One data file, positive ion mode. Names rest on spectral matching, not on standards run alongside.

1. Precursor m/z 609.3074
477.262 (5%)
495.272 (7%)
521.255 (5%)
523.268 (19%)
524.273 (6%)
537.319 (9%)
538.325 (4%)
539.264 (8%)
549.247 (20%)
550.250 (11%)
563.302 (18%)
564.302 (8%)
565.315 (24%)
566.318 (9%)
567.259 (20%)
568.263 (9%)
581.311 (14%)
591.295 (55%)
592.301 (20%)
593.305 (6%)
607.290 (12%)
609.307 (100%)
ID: Best formula C35H44O9 as [M+H]+; not identified further. tR 5.5 min.
Peak assignments: 477.262: C30H37O5+; 521.255: C31H37O7+; 523.268: C31H39O7+; 539.264: C31H39O8+; 549.247: C32H37O8+; 563.302: C34H43O7+; 565.315: C34H45O7+; 567.259: C32H39O9+; 581.311: C34H45O8+; 591.295: C35H43O8+; 609.307: C35H45O9+ precursor

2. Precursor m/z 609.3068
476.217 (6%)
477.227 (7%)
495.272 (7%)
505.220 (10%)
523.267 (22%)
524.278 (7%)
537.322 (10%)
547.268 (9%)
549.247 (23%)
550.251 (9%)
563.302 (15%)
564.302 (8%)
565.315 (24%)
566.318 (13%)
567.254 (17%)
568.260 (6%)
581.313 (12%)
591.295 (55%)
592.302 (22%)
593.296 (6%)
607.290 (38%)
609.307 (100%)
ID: Formula only (level 4): C29H37FN10O4, [M+H]+. tR 5.5 min.
Peak assignments: 505.220: C24H27N9O4+•; 523.267: C28H31N10O+; 524.278: C27H35FN7O3+; 537.322: C27H38FN10O+; 547.268: C27H32FN10O2+; 549.247: C26H30FN10O3+; 563.302: C28H36FN10O2+; 564.302: C28H38N9O4+; 565.315: C28H38FN10O2+; 591.295: C29H36FN10O3+; 592.302: C29H37FN10O3+•; 609.307: C29H38FN10O4+ precursor

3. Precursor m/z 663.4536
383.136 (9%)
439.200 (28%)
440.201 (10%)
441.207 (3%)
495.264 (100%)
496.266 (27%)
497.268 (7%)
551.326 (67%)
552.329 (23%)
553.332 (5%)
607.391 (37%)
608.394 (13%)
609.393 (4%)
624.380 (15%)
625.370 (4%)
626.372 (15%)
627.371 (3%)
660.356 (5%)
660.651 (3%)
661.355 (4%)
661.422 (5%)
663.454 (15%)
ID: Level 2: Tris(2,4-di-tert-butylphenyl)phosphate | C42H63O4P | [M+H]+ | c1(C(C)(C)C)ccc(OP(=O)(Oc2ccc(C(C)(C)C)cc2C(C)(C)C)Oc2ccc(C(C)(C)C)cc2C(C)(C)C)c(C(C)(C)C)c1. Compound class: Organic acids and derivatives > Organic phosphoric acids and derivatives. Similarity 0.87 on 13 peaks. tR 7.9 min.
Peak assignments: 551.326: C34H48O4P+; 607.391: C38H56O4P+; 663.454: C42H64O4P+ precursor

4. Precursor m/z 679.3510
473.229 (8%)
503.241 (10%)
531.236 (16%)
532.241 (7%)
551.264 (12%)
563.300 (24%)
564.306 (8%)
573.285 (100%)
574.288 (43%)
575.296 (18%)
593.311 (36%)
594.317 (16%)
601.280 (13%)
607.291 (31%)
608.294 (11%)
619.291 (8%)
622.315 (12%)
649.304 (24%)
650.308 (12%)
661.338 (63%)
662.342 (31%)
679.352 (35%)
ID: C40H50ClF2N2O3+ fits the precursor and fragments; [M+H]+ of C40H49ClF2N2O3. Structure not assigned. tR 6.2 min.
Peak assignments: 473.229: C31H31F2O2+; 503.241: C32H33F2O3+; 531.236: C33H34ClF2N2+; 551.264: C33H38ClF2N2O+; 563.300: C35H42ClF2N2+; 573.285: C36H40ClF2N2+; 601.280: C37H40ClF2N2O+; 607.291: C36H42ClF2N2O2+; 619.291: C37H42ClF2N2O2+; 622.315: C37H45ClF2N2O2+•; 650.308: C38H45ClF2N2O3+•; 661.338: C40H48ClF2N2O2+; 679.352: C40H50ClF2N2O3+ precursor

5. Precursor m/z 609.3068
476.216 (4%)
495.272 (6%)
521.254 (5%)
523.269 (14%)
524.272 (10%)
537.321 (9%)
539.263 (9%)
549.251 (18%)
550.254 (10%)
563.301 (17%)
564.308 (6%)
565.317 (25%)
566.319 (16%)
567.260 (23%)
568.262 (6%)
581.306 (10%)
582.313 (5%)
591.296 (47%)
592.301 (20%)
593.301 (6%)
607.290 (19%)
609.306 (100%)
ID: Formula C29H37FN10O4 ([M+H]+), rings plus double bonds: 16. No structure assigned. tR 5.5 min.
Peak assignments: 524.272: C25H34N9O4+; 537.321: C27H38FN10O+; 549.251: C28H32FN7O4+•; 550.254: C26H31FN10O3+•; 563.301: C28H36FN10O2+; 564.308: C28H37FN10O2+•; 565.317: C28H38FN10O2+; 567.260: C26H32FN10O4+; 591.296: C29H36FN10O3+; 609.306: C29H38FN10O4+ precursor

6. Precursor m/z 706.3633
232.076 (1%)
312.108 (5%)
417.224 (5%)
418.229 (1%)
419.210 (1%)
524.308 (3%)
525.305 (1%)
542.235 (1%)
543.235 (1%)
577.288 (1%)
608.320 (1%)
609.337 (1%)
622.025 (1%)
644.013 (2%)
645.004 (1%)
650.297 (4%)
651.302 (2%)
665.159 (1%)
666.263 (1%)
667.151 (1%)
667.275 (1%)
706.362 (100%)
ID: Formula only (level 4): C39H44FN9O3, [M+H]+. tR 1.8 min.
Peak assignments: 232.076: C16H10NO+; 312.108: C15H14N5O3+; 417.224: C28H30FO2+; 419.210: C22H24FN8+; 542.235: C34H29FN5O+; 608.320: C34H40N8O3+•; 650.297: C35H37FN9O3+; 706.362: C39H45FN9O3+ precursor

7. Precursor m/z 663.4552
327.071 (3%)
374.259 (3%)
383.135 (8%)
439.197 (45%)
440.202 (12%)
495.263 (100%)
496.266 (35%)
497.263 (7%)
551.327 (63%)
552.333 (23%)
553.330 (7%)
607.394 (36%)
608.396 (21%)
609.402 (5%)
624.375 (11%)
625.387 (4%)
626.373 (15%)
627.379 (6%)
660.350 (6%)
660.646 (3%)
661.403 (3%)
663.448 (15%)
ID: C42H63O4P, seen as [M+H]+. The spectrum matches Tris(2,4-di-tert-butylphenyl)phosphate, CC(C)(C)c1ccc(OP(=O)(Oc2ccc(C(C)(C)C)cc2C(C)(C)C)Oc2ccc(C(C)(C)C)cc2C(C)(C)C)c(C(C)(C)C)c1 (MSI level 2). Class: Organic phosphoric acids and derivatives. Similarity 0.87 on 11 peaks. tR 8.0 min.
Peak assignments: 551.327: C34H48O4P+; 663.448: C42H64O4P+ precursor

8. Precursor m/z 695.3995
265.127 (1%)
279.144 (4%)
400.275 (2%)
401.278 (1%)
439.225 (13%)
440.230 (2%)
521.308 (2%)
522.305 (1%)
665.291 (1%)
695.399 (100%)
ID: Precursor ion composition C40H49F2N8O+; no structure assigned. tR 4.0 min.
Peak assignments: 265.127: C13H15F2N4+; 279.144: C16H19F2NO+•; 522.305: C30H38F2N5O+; 695.399: C40H49F2N8O+ precursor

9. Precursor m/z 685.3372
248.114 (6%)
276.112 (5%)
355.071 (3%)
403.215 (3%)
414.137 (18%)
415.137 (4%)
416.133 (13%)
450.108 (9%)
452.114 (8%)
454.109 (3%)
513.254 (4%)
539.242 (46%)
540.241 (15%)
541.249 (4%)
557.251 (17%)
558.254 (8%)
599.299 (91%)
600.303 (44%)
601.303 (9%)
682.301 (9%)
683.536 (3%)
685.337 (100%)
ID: Level 4: C35H41FN10O4 | [M+H]+. tR 6.4 min.
Peak assignments: 248.114: C11H14N5O2+; 276.112: C10H11FN9+; 415.137: C19H15N10O2+; 450.108: C19H13FN9O4+; 557.251: C28H31N9O4+•; 685.337: C35H42FN10O4+ precursor

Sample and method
Organism: Moorena bouillonii
Mass spectrometer: impact HD
This injection: setting: American Samoa; extract: dichloromethane-methanol (2:1); latitude and longitude as deposited: 14.33 S, 170.80 W; shrimp association: shrimp; material: cyanobacterial biomass
Dataset: Moorena bouillonii extracts
